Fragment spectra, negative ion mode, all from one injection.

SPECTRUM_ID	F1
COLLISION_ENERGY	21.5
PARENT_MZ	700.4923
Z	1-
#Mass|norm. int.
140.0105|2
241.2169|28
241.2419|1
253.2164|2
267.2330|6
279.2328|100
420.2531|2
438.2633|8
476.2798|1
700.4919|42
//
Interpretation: Fragments are those of a phosphatidylethanolamine. Mass fits PE 15:0_18:2, C38H72NO8P, as [M-H]-. Elutes at 12.3 min.
Annotated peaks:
  241.2169: C15H29O2-
  267.2330: C17H31O2-
  279.2328: C18H31O2-
  438.2633: C20H41NO7P-
  700.4919: C38H71NO8P- precursor

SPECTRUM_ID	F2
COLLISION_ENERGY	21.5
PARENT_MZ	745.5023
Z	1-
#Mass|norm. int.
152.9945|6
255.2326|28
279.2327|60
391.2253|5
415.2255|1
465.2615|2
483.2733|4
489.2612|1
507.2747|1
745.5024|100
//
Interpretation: Fragments are those of a phosphatidylglycerol (or its isomer BMP). Mass fits PG 16:0_18:2, C40H75O10P, as [M-H]-. Elutes at 12.1 min.
Annotated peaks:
  255.2326: C16H31O2-
  279.2327: C18H31O2-
  391.2253: C19H36O6P-
  465.2615: C22H42O8P-
  483.2733: C22H44O9P-
  745.5024: C40H74O10P- precursor

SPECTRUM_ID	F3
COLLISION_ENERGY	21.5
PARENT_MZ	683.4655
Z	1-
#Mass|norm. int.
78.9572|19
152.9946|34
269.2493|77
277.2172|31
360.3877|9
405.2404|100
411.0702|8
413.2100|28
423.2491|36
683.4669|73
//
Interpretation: phosphatidic acid; PA 17:0_18:3; C38H69O8P; [M-H]-. Elutes at 12.5 min.
Annotated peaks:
  269.2493: C17H33O2-
  277.2172: C18H29O2-
  405.2404: C20H38O6P-
  413.2100: C21H34O6P-
  683.4669: C38H68O8P- precursor

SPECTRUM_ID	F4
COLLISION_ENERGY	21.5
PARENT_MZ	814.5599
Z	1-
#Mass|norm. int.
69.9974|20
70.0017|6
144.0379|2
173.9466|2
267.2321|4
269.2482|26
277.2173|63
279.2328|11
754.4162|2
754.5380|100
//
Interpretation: Lipid: PC 17:0_18:3 (C43H80NO8P, [M+HCOO]-). Elutes at 12.2 min.
Annotated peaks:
  267.2321: C17H31O2-
  269.2482: C17H33O2-
  277.2173: C18H29O2-
  279.2328: C18H31O2-
  754.5380: C42H77NO8P- (C2H4O2 lost)

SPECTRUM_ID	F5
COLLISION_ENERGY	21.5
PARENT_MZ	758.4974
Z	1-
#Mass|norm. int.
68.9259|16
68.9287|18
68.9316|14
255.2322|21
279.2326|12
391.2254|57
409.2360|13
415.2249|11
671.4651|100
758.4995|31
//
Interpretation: PS 16:0_18:2, C40H74NO10P, [M-H]-; phosphatidylserine by its class-specific fragments. Double-bond positions are not determined. Elutes at 12.1 min.
Annotated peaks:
  255.2322: C16H31O2-
  279.2326: C18H31O2-
  391.2254: C19H36O6P-
  409.2360: C19H38O7P-
  415.2249: C21H36O6P-
  671.4651: C37H68O8P- (C3H5NO2 lost)
  758.4995: C40H73NO10P- precursor

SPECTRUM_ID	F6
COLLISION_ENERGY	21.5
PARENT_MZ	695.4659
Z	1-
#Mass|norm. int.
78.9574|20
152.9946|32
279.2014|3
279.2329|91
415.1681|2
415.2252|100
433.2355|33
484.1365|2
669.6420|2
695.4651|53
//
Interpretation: Head-group and chain ions give phosphatidic acid: PA 18:2_18:2, C39H69O8P, [M-H]-. Elutes at 12.4 min.
Annotated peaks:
  279.2329: C18H31O2-
  415.2252: C21H36O6P-
  433.2355: C21H38O7P-
  695.4651: C39H68O8P- precursor

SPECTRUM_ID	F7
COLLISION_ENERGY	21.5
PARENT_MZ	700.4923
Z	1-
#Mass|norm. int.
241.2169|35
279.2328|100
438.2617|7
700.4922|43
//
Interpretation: Tentative composition C38H71NO8P-. Elutes at 12.1 min.
Annotated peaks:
  241.2169: C15H29O2-
  279.2328: C18H31O2-
  438.2617: C20H41NO7P-
  700.4922: C38H71NO8P- precursor

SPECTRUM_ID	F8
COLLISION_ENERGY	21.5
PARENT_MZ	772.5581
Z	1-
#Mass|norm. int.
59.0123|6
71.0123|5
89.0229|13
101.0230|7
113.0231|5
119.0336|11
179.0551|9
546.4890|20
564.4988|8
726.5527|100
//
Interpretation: Ion formula C42H78NO11-; adduct and structure open. Likely class: Sphingolipids. Estimated probability 0.98. Elutes at 11.8 min.
Annotated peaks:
  179.0551: C6H11O6-
  546.4890: C35H64NO3-
  564.4988: C35H66NO4-
  726.5527: C41H76NO9- (CH2O2 lost)

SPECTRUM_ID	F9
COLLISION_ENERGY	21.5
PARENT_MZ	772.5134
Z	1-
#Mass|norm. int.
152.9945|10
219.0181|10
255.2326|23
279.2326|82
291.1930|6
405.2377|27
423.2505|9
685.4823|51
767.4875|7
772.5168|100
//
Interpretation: Ion formula C41H75NO10P-; adduct and structure open. Likely class: Glycerophospholipids. Estimated probability 1.00. Elutes at 12.4 min.
Annotated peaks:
  255.2326: C16H31O2-
  279.2326: C18H31O2-
  423.2505: C20H40O7P-
  685.4823: C38H70O8P- (C3H5NO2 lost)
  772.5168: C41H75NO10P- precursor

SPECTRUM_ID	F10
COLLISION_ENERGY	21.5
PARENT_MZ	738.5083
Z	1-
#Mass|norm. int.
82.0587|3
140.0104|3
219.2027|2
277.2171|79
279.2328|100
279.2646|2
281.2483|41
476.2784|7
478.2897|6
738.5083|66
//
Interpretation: [M-H]- of PE 36:4, C41H74NO8P (rule-based lipid annotation). Elutes at 12.4 min.
Annotated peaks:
  277.2171: C18H29O2-
  279.2328: C18H31O2-
  281.2483: C18H33O2-
  476.2784: C23H43NO7P-
  738.5083: C41H73NO8P- precursor

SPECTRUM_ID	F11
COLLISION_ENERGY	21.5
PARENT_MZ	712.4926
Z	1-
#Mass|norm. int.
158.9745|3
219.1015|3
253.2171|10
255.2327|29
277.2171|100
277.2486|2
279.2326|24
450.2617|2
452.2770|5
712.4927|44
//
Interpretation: Lipid: PE 34:3 (C39H72NO8P, [M-H]-). Elutes at 11.9 min.
Annotated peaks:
  253.2171: C16H29O2-
  255.2327: C16H31O2-
  277.2171: C18H29O2-
  279.2326: C18H31O2-
  452.2770: C21H43NO7P-
  712.4927: C39H71NO8P- precursor

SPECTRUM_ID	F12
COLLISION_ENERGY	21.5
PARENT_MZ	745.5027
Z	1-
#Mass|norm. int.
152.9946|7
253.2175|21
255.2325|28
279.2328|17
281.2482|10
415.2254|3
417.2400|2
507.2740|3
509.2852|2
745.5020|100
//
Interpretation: Lipid: PG 34:2 (C40H75O10P, [M-H]-). Elutes at 11.9 min.
Annotated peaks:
  253.2175: C16H29O2-
  255.2325: C16H31O2-
  279.2328: C18H31O2-
  281.2482: C18H33O2-
  415.2254: C21H36O6P-
  417.2400: C21H38O6P-
  745.5020: C40H74O10P- precursor

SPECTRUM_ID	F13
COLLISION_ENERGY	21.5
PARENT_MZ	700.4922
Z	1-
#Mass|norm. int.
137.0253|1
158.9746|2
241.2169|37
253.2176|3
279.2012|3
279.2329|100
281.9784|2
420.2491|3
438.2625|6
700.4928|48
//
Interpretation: Tentative composition C38H71NO8P-. Elutes at 11.9 min.
Annotated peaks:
  241.2169: C15H29O2-
  279.2329: C18H31O2-
  438.2625: C20H41NO7P-
  700.4928: C38H71NO8P- precursor

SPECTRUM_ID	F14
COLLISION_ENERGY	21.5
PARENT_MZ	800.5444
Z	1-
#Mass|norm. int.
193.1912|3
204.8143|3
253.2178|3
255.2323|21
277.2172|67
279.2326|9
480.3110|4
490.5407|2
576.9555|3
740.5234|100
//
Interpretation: phosphatidylcholine; PC 16:0_18:3; C42H78NO8P; [M+HCOO]-. Elutes at 12.0 min.
Annotated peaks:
  255.2323: C16H31O2-
  277.2172: C18H29O2-
  279.2326: C18H31O2-
  740.5234: C41H75NO8P- (C2H4O2 lost)

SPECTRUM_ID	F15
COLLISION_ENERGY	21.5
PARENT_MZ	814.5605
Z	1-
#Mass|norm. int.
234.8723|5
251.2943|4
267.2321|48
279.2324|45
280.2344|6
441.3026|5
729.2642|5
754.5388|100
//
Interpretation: Level 3: PC 17:1_18:2 | C43H80NO8P | [M+HCOO]-. Double-bond positions are not determined. Elutes at 11.9 min.
Annotated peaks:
  267.2321: C17H31O2-
  279.2324: C18H31O2-
  754.5388: C42H77NO8P- (C2H4O2 lost)

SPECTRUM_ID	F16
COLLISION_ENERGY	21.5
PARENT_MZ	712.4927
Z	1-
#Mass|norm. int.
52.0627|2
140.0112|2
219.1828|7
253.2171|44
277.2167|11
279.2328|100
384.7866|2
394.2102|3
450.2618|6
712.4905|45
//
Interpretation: phosphatidylethanolamine; PE 16:1_18:2; C39H72NO8P; [M-H]-. Elutes at 11.8 min.
Annotated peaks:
  253.2171: C16H29O2-
  277.2167: C18H29O2-
  279.2328: C18H31O2-
  450.2618: C21H41NO7P-
  712.4905: C39H71NO8P- precursor

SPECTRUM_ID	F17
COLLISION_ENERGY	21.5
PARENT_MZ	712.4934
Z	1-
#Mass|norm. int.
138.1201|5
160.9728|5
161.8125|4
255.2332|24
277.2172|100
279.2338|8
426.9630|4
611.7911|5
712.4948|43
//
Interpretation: C39H71NO8P-; most likely C39H72NO8P as [M-H]-. No structure assigned. Likely class: Glycerophospholipids. Estimated probability 0.97. Elutes at 12.5 min.
Annotated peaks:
  255.2332: C16H31O2-
  277.2172: C18H29O2-
  712.4948: C39H71NO8P- precursor

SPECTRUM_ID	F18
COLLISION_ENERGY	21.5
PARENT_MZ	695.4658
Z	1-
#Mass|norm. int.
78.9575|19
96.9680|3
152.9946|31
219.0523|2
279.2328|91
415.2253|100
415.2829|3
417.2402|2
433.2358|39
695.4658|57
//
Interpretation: [M-H]- of PA 18:2_18:2, C39H69O8P (rule-based lipid annotation). Elutes at 12.1 min.
Annotated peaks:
  279.2328: C18H31O2-
  415.2253: C21H36O6P-
  433.2358: C21H38O7P-
  695.4658: C39H68O8P- precursor

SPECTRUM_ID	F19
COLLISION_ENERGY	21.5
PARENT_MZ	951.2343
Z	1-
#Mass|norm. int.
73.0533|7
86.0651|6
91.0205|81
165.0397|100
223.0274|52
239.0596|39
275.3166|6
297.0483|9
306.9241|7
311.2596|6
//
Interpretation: Unknown. Elutes at 11.8 min.

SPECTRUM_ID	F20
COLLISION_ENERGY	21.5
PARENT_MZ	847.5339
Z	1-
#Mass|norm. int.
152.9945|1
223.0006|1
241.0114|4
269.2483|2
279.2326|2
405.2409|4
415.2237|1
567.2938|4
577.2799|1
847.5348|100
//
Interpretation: Level 3: PI 17:0_18:2 | C44H81O13P | [M-H]-. Elutes at 12.3 min.
Annotated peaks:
  223.0006: C6H8O7P-
  241.0114: C6H10O8P-
  269.2483: C17H33O2-
  279.2326: C18H31O2-
  405.2409: C20H38O6P-
  567.2938: C26H48O11P-
  847.5348: C44H80O13P- precursor

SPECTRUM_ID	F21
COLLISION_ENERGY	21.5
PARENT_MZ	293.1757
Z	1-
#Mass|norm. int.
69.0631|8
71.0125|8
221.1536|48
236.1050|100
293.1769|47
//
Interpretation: C17H25O4-; most likely C17H26O4 as [M-H]-. No structure assigned. Estimated probability 0.99. Elutes at 11.9 min.
Structure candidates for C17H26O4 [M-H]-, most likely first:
  CC(C)(C)C1=CC(O)(CCC(=O)O)C=C(C(C)(C)C)C1=O (0.37)
  CCOC(=O)C1=CC(O)(C(C)(C)C)C(=O)C(C(C)(C)C)=C1 (0.04)
  (3,5-ditert-butyl-4-hydroxyphenyl) 3-hydroxypropanoate, CC(C)(C)c1cc(OC(=O)CCO)cc(C(C)(C)C)c1O (0.04)
  something else (0.55)
Annotated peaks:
  221.1536: C14H21O2- (C3H4O2 lost)
  236.1050: C13H16O4-•
  293.1769: C17H25O4- precursor

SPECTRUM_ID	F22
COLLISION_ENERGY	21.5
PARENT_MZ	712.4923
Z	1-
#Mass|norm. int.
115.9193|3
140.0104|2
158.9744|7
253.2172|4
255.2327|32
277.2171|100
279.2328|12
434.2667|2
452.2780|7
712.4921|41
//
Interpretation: phosphatidylethanolamine; PE 16:0_18:3; C39H72NO8P; [M-H]-. Elutes at 12.3 min.
Annotated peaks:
  255.2327: C16H31O2-
  277.2171: C18H29O2-
  279.2328: C18H31O2-
  452.2780: C21H43NO7P-
  712.4921: C39H71NO8P- precursor

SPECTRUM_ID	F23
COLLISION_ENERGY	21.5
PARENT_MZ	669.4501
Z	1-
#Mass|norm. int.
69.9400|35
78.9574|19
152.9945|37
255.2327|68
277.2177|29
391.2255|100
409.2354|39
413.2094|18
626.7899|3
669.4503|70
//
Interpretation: Fragments are those of a phosphatidic acid. Mass fits PA 16:0_18:3, C37H67O8P, as [M-H]-. Elutes at 12.4 min.
Annotated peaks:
  255.2327: C16H31O2-
  277.2177: C18H29O2-
  391.2255: C19H36O6P-
  409.2354: C19H38O7P-
  413.2094: C21H34O6P-
  669.4503: C37H66O8P- precursor

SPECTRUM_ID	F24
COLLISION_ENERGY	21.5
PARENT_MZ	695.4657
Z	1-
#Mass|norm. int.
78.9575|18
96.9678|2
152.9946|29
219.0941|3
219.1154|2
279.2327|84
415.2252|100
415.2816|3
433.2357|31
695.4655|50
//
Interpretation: [M-H]- of PA 18:2_18:2, C39H69O8P (rule-based lipid annotation). Elutes at 12.2 min.
Annotated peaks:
  279.2327: C18H31O2-
  415.2252: C21H36O6P-
  433.2357: C21H38O7P-
  695.4655: C39H68O8P- precursor

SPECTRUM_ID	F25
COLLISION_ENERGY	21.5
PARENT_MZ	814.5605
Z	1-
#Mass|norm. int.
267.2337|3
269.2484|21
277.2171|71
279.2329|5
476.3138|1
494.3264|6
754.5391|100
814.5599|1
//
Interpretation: Lipid: PC 17:0_18:3 (C43H80NO8P, [M+HCOO]-). Elutes at 12.5 min.
Annotated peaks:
  269.2484: C17H33O2-
  277.2171: C18H29O2-
  279.2329: C18H31O2-
  754.5391: C42H77NO8P- (C2H4O2 lost)
  814.5599: C44H81NO10P- precursor

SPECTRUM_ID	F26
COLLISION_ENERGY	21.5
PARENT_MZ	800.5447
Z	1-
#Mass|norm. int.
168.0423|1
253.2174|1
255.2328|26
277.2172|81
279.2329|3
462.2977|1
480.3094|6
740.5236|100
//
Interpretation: Level 3: PC 16:0_18:3 | C42H78NO8P | [M+HCOO]-. Elutes at 11.8 min.
Annotated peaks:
  255.2328: C16H31O2-
  277.2172: C18H29O2-
  480.3094: C23H47NO7P-
  740.5236: C41H75NO8P- (C2H4O2 lost)

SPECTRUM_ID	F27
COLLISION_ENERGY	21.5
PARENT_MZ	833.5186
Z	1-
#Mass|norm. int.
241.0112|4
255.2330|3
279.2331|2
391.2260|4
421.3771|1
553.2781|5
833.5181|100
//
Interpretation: Level 3: PI 16:0_18:2 | C43H79O13P | [M-H]-. Elutes at 11.9 min.
Annotated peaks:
  241.0112: C6H10O8P-
  255.2330: C16H31O2-
  279.2331: C18H31O2-
  391.2260: C19H36O6P-
  553.2781: C25H46O11P-
  833.5181: C43H78O13P- precursor

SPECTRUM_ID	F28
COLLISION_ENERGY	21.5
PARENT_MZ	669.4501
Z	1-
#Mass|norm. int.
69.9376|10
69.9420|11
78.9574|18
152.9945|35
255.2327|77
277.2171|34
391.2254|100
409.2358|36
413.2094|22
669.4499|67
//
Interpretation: Fragments are those of a phosphatidic acid. Mass fits PA 16:0_18:3, C37H67O8P, as [M-H]-. Double-bond positions are not determined. Elutes at 12.0 min.
Annotated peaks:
  255.2327: C16H31O2-
  277.2171: C18H29O2-
  391.2254: C19H36O6P-
  409.2358: C19H38O7P-
  413.2094: C21H34O6P-
  669.4499: C37H66O8P- precursor

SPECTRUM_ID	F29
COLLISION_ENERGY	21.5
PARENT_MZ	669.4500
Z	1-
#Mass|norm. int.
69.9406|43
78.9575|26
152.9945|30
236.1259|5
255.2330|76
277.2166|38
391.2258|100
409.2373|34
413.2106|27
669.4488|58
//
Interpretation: Fragments are those of a phosphatidic acid. Mass fits PA 16:0_18:3, C37H67O8P, as [M-H]-. Elutes at 12.2 min.
Annotated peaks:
  255.2330: C16H31O2-
  277.2166: C18H29O2-
  391.2258: C19H36O6P-
  413.2106: C21H34O6P-
  669.4488: C37H66O8P- precursor

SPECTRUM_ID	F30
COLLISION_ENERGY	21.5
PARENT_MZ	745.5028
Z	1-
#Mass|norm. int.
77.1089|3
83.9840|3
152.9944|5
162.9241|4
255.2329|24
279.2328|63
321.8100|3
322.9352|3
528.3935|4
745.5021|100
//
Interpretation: Lipid: PG 16:0_18:2 (C40H75O10P, [M-H]-). Double-bond positions are not determined. Elutes at 12.4 min.
Annotated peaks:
  255.2329: C16H31O2-
  279.2328: C18H31O2-
  745.5021: C40H74O10P- precursor

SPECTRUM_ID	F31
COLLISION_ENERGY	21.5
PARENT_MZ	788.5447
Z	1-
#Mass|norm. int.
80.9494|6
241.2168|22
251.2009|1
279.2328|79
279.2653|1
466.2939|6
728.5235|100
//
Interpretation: PC 15:0_18:2, C41H78NO8P, [M+HCOO]-; phosphatidylcholine by its class-specific fragments. Elutes at 11.8 min.
Annotated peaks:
  241.2168: C15H29O2-
  279.2328: C18H31O2-
  466.2939: C22H45NO7P-
  728.5235: C40H75NO8P- (C2H4O2 lost)

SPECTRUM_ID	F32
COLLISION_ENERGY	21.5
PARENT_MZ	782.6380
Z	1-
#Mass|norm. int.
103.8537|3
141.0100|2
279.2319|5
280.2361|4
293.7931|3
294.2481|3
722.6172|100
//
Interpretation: No annotation. Elutes at 12.4 min.

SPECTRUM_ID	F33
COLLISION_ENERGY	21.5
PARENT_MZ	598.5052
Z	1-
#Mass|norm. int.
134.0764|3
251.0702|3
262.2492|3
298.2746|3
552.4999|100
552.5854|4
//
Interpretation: Ion formula C35H68NO6-; adduct and structure open. Likely class: Sphingolipids. Estimated probability 0.99. Elutes at 12.1 min.
Annotated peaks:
  552.4999: C34H66NO4- (CH2O2 lost)

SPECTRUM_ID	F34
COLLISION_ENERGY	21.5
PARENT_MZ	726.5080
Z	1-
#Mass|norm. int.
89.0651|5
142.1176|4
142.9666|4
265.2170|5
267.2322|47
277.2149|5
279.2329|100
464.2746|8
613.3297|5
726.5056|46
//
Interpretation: C40H73NO8P-; most likely C40H74NO8P as [M-H]-. No structure assigned. Likely class: Glycerophospholipids. Estimated probability 0.99. Elutes at 12.6 min.
Annotated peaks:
  265.2170: C17H29O2-
  267.2322: C17H31O2-
  279.2329: C18H31O2-
  726.5056: C40H73NO8P- precursor

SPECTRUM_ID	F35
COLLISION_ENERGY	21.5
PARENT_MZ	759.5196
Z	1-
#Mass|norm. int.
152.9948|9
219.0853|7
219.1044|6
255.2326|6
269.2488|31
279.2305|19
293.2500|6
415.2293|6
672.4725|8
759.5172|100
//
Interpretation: Fragments are those of a phosphatidylglycerol (or its isomer BMP). Mass fits PG 16:0_19:2, C41H77O10P, as [M-H]-. Elutes at 12.6 min.
Annotated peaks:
  152.9948: C3H6O5P-
  255.2326: C16H31O2-
  269.2488: C17H33O2-
  672.4725: C37H69O8P-•
  759.5172: C41H76O10P- precursor

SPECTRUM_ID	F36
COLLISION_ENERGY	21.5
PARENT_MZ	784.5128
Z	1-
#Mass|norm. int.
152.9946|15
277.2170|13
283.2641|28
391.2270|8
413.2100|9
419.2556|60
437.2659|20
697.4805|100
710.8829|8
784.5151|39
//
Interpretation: Lipid: PS 18:0_18:3 (C42H76NO10P, [M-H]-). Elutes at 12.6 min.
Annotated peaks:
  277.2170: C18H29O2-
  283.2641: C18H35O2-
  391.2270: C26H31O3-
  413.2100: C21H34O6P-
  419.2556: C21H40O6P-
  437.2659: C21H42O7P-
  697.4805: C39H70O8P- (C3H5NO2 lost)
  784.5151: C42H75NO10P- precursor

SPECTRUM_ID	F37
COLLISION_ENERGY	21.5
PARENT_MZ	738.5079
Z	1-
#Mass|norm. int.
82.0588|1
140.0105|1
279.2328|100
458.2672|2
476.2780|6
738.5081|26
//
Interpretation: [M-H]- of PE 18:2_18:2, C41H74NO8P (rule-based lipid annotation). Elutes at 12.1 min.
Annotated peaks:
  279.2328: C18H31O2-
  476.2780: C23H43NO7P-
  738.5081: C41H73NO8P- precursor

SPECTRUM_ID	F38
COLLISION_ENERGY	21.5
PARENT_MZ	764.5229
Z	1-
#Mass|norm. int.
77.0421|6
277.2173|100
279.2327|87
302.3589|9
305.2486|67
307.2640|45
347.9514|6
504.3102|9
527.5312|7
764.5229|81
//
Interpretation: C43H75NO8P-; most likely C43H76NO8P as [M-H]-. No structure assigned. Likely class: Glycerophospholipids. Estimated probability 1.00. Elutes at 12.5 min.
Annotated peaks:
  277.2173: C18H29O2-
  279.2327: C18H31O2-
  305.2486: C20H33O2-
  307.2640: C20H35O2-
  504.3102: C25H47NO7P-
  764.5229: C43H75NO8P- precursor

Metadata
Organism or sample type: Solanum lycopersicum
Instrument: Thermo Q Exactive Plus Orbitrap
Preparation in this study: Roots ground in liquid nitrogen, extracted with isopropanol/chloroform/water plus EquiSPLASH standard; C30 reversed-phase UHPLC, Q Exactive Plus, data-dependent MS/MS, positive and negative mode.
Sample metadata: treatment: control (no waterlogging); strain: Moneymaker; material: roots; method: C30 reversed phase, negative mode; extract: isopropanol/chloroform/methanol lipid extraction
Data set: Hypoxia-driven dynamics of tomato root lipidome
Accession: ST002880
